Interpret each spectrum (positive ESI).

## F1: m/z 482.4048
57.0704[78] C4H9+
71.0858[83] C5H11+
89.0597[999]
133.0863[400]
144.8531[59]
283.1745[242] C12H27O7+
Annotation: Likely formula C25H52O7 ([M+NH4]+, ion C25H56NO7+). Class: Organooxygen compounds. Confidence 0.91. Retention time: 2.7 min.
Chance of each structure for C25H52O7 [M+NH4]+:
  CCCCCCCCCCCCCOCCOCCOCCOCCOCCOCCO (0.28)
  CCCCCCCCCCCC(C)OCCOCCOCCOCCOCCOCCO (in silico) (0.06)
  something else (0.66)

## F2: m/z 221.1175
55.9028[48]
57.0705[621] C4H9+
95.0857[66] C7H11+
139.9243[389]
147.0445[999] C9H7O2+ (C4H10O lost)
157.9350[120]
165.0552[453] C9H9O3+ (C4H8 lost)
171.0141[100]
198.0008[98]
203.1071[95] C13H15O2+ (H2O lost)
221.1176[93] precursor
Annotation: Ion formula C13H17O3+; adduct and structure open. Class: Cinnamic acids and derivatives. Confidence 1.00. Retention time: 2.5 min.

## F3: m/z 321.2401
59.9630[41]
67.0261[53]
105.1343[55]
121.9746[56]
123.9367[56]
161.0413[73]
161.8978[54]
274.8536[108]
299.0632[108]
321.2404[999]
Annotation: No annotation. Retention time: 2.5 min.

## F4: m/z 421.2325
141.0885[24] C6H14NaO2+
146.9820[430] C2H5NaO4P+
149.0770[17]
203.0443[78] C6H13NaO4P+
221.0559[122] C6H15NaO5P+
321.1442[335] C12H27NaO6P+
322.1471[21]
353.2852[20]
421.2331[999] precursor
Annotation: Likely formula C18H39O7P ([M+Na]+, ion C18H39NaO7P+). Class: Organic phosphoric acids and derivatives. Confidence 1.00. Retention time: 2.6 min.

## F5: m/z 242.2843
57.0705[398] C4H9+
71.0860[363] C5H11+
84.9601[65]
85.1013[232] C6H13+
131.9744[26]
208.8838[114]
215.9636[28]
219.9354[33]
226.8953[31]
231.9005[97]
236.8794[104]
242.2847[999] precursor
Annotation: Ion formula C16H36N+; adduct and structure open. Class: Organonitrogen compounds. Confidence 1.00. Retention time: 2.3 min.

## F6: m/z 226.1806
55.0547[111] C4H7+
57.0704[135] C4H9+
67.0545[93] C5H7+
69.0703[175] C5H9+
79.0545[81] C6H7+
81.0702[289] C6H9+
83.0858[315] C6H11+
86.0603[73]
93.0700[144] C7H9+
95.0858[278] C7H11+
97.0649[129] C6H9O+
97.1014[222] C7H13+
100.0759[231] C5H10NO+
107.0859[216] C8H11+
109.1014[83] C8H13+
121.1015[218] C9H13+
163.1485[363] C12H19+ (CH5NO2 lost)
180.1750[871] C12H22N+ (CH2O2 lost)
181.1588[122] C12H21O+ (CH3NO lost)
198.1858[93]
208.1705[77]
226.1808[999] precursor
Annotation: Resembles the [M+H-H2O]+ spectrum of FA 13:1;O2 (m/z 227.1642); the precursor differs by +HN -O. That gives C13H24NO2+. Reads as O replaced by NH (such as acid to amide). The link is tentative. Retention time: 2.2 min.

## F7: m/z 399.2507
55.0548[392] C4H7+
57.0704[878] C4H9+
59.0496[75] C3H7O+
71.0859[15]
83.0857[390] C6H11+
89.0600[20]
98.9845[174] H4O4P+
101.0963[527] C6H13O+
125.0003[40]
143.0106[188] C2H8O5P+
199.0732[999] C6H16O5P+
200.0767[19]
225.0892[20]
242.2381[16]
243.0982[20]
296.2935[34]
299.1622[276] C12H28O6P+
300.1658[24]
356.9794[19]
380.3167[136]
381.3154[66]
395.3415[15]
Annotation: Tri(butoxyethyl)phosphate, CCCCOCCOP(=O)(OCCOCCCC)OCCOCCCC or a close isomer (C18H39O7P, [M+H]+). Class: Organic phosphoric acids and derivatives. Confidence 0.96. Retention time: 2.6 min.
Chance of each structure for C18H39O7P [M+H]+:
  Tri(butoxyethyl)phosphate, CCCCOCCOP(=O)(OCCOCCCC)OCCOCCCC (0.48)
  something else (0.52)

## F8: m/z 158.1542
55.9350[40]
57.0705[102] C4H9+
74.9377[14]
76.9333[84]
94.9437[32]
102.0915[413] C5H12NO+ (C4H8 lost)
103.0945[16]
115.9244[17]
115.9643[21]
116.1074[13]
116.9606[14]
117.9597[253]
125.0029[20]
125.9614[11]
128.9510[47]
134.9715[16]
135.9461[24]
135.9704[112]
146.9616[33]
148.9775[18]
153.9561[17]
158.1543[999] precursor
Annotation: Likely formula C9H19NO ([M+H]+, ion C9H20NO+). Confidence 0.93. Retention time: 2.3 min.

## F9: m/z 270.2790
57.0704[92] C4H9+
71.0860[263] C5H11+
85.9067[38]
112.0568[50]
158.1544[369] C9H20NO+
270.2799[999] precursor
Annotation: Likely formula C17H35NO ([M+H]+, ion C17H36NO+). Confidence 0.97. Retention time: 2.8 min.
Chance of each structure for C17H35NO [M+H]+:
  N,N-bis(2-ethylhexyl)formamide, CCCCC(CC)CN(C=O)CC(CC)CCCC (0.28)
  N,N-dioctylformamide, CCCCCCCCN(C=O)CCCCCCCC (0.06)
  N-octylnonanamide, CCCCCCCCNC(=O)CCCCCCCC (0.04)
  something else (0.62)

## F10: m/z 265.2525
55.0548[96] C4H7+
57.0340[112] C3H5O+
57.0705[217] C4H9+
67.0545[229] C5H7+
69.0704[497] C5H9+
71.0860[61] C5H11+
81.0702[528] C6H9+
83.0858[509] C6H11+
93.0702[89] C7H9+
95.0857[403] C7H11+
97.1013[443] C7H13+
107.0856[96] C8H11+
109.1015[356] C8H13+
111.1169[205] C8H15+
121.1013[279] C9H13+
123.1174[172] C9H15+
131.0341[289]
135.1165[199] C10H15+
149.1331[211] C11H17+
191.1796[60] C14H23+ (C4H10O lost)
247.2432[327] C18H31+ (H2O lost)
265.2527[999] precursor
Annotation: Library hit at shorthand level: FA 18:1 | C18H34O2 | [M+H-H2O]+. Class: fatty acid. Retention time: 2.6 min.

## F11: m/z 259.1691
57.0704[129] C4H9+
126.1252[75]
188.0835[90] C12H12O2+•
203.1068[532] C13H15O2+ (C4H8 lost)
259.1697[999] precursor
Annotation: Ion formula C17H23O2+; adduct and structure open. Confidence 0.99. Retention time: 2.5 min.

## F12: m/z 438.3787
57.0703[241] C4H9+
71.0859[248] C5H11+
85.1014[167] C6H13+
89.0598[999]
128.0367[35]
133.0862[662]
177.1120[67]
239.1487[369] C10H23O6+
416.1926[59]
421.3525[48] C23H49O6+ (NH3 lost)
Annotation: Likely formula C23H48O6 ([M+NH4]+, ion C23H52NO6+). Class: Organooxygen compounds. Confidence 0.98. Retention time: 2.7 min.
Chance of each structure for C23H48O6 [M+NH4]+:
  2-[2-[2-[2-(2-tridecoxyethoxy)ethoxy]ethoxy]ethoxy]ethanol, CCCCCCCCCCCCCOCCOCCOCCOCCOCCO (0.30)
  something else (0.70)

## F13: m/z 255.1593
57.0704[104] C4H9+
95.0858[62] C7H11+
100.0760[36]
107.0855[27]
109.1014[199] C8H13+
111.0805[26]
123.1169[25]
125.0964[49] C8H13O+
135.0807[42] C9H11O+
137.0964[68] C9H13O+
139.0756[132] C8H11O2+
149.1328[143] C11H17+
151.1122[26]
151.1485[127] C11H19+
153.0915[34]
167.1435[86] C11H19O+ (C3H4O3 lost)
175.1478[28]
191.1434[46] C13H19O+ (CH2O2 + H2O lost)
193.1592[43] C13H21O+ (CH2O3 lost)
195.1383[999] C12H19O2+ (C2H4O2 lost)
196.1415[44]
255.1590[75] precursor
Annotation: Ion formula C14H23O4+; adduct and structure open. Confidence 0.99. Retention time: 2.3 min.

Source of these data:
Instrument: Q Exactive
Study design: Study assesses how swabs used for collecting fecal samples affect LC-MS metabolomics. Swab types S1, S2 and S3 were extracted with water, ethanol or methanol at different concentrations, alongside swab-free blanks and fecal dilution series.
Method: C18 RP-UHPLC Q Exactive positive
Run type: blank
Project: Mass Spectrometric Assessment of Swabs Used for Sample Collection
